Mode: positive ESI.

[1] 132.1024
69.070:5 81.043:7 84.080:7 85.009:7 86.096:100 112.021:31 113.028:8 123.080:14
C6H14NO2+; most likely C6H13NO2 as [M+H]+. No structure assigned. Likely class: Carboxylic acids and derivatives. RT = 0.3 min.
Peak formulas, by exact mass: 69.070 = C5H9+ (loss of CH5NO2); 84.080 = C5H10N+ (loss of CH4O2); 86.096 = C5H12N+ (loss of CH2O2)
Structure candidates for C6H13NO2 [M+H]+, most likely first: Norleucine, CCCCC(N)C(=O)O: 0.30; Leucine, CC(C)CC(N)C(=O)O: 0.13; Isoleucine, CCC(C)C(N)C(=O)O: 0.03; not listed: 0.54

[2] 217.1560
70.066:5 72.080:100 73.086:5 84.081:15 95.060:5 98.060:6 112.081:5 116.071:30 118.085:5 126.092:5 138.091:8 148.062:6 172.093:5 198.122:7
C10H21N2O3+; most likely C10H20N2O3 as [M+H]+. No structure assigned. Likely class: Carboxylic acids and derivatives. RT = 0.4 min.
Peak formulas, by exact mass: 70.066 = C4H8N+ (loss of C6H13NO3); 72.080 = C4H10N+ (loss of C6H11NO3); 84.081 = C5H10N+ (loss of C5H11NO3); 95.060 = C5H7N2+ (loss of C5H14O3); 98.060 = C5H8NO+ (loss of C5H13NO2); 116.071 = C5H10NO2+ (loss of C5H11NO); 126.092 = C7H12NO+ (loss of C3H9NO2); 138.091 = C8H12NO+ (loss of C2H9NO2)
Structure candidates for C10H20N2O3 [M+H]+, most likely first: Valylvaline, CC(C)C(N)C(=O)NC(C(=O)O)C(C)C: 0.16; not listed: 0.84

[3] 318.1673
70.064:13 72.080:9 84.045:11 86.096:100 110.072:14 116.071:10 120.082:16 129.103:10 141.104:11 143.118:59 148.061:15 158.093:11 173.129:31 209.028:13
C13H24N3O6+; most likely C13H23N3O6 as [M+H]+. No structure assigned. RT = 0.5 min.
Peak formulas, by exact mass: 70.064 = C4H8N+; 72.080 = C4H10N+; 84.045 = C4H6NO+; 86.096 = C5H12N+; 110.072 = C5H8N3+; 116.071 = C5H10NO2+; 120.082 = C8H10N+ (loss of C5H14N2O6); 129.103 = C6H13N2O+ (loss of C7H11NO5); 141.104 = C7H13N2O+ (loss of C6H11NO5); 143.118 = C7H15N2O+ (loss of C6H9NO5); 148.061 = C5H10NO4+ (loss of C8H14N2O2); 158.093 = C6H12N3O2+ (loss of C7H12O4); 173.129 = C8H17N2O2+ (loss of C5H7NO4)

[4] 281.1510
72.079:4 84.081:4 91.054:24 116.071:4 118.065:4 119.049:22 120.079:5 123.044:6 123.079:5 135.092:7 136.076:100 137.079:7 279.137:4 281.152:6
Level 3: C14H20N2O4 | [M+H]+ | Tyrosyl-Valine or isomer | c1(O)ccc(CC(N)C(=O)NC(C(=O)O)C(C)C)cc1. Belongs to Carboxylic acids and derivatives. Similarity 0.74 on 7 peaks. RT = 0.6 min.
Peak formulas, by exact mass: 72.079 = C4H10N+; 91.054 = C7H7+ (loss of C7H14N2O4); 116.071 = C5H10NO2+ (loss of C9H11NO2); 119.049 = C8H7O+ (loss of C6H14N2O3); 136.076 = C8H10NO+ (loss of C6H11NO3); 281.152 = precursor

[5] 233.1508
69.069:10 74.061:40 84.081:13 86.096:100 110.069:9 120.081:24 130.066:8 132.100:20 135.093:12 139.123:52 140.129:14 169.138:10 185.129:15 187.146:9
C10H21N2O4+; most likely C10H20N2O4 as [M+H]+. No structure assigned. RT = 0.6 min.
Peak formulas, by exact mass: 69.069 = C5H9+ (loss of C5H12N2O4); 74.061 = C3H8NO+ (loss of C7H13NO3); 84.081 = C5H10N+ (loss of C5H11NO4); 86.096 = C5H12N+ (loss of C5H9NO4); 120.081 = C8H10N+ (loss of C2H11NO4); 130.066 = C9H8N+ (loss of CH13NO4); 135.093 = C8H11N2+ (loss of C2H10O4); 139.123 = C8H15N2+ (loss of C2H6O4); 185.129 = C9H17N2O2+ (loss of CH4O2); 187.146 = C9H19N2O2+ (loss of CH2O2)

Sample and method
Sample origin: Homo sapiens
Instrument: maXis
Study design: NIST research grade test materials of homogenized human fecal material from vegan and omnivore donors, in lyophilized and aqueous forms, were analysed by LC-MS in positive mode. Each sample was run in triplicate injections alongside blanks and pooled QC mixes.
Method: positive polarity, maXis Q-TOF
Material: homogenized human fecal material
Data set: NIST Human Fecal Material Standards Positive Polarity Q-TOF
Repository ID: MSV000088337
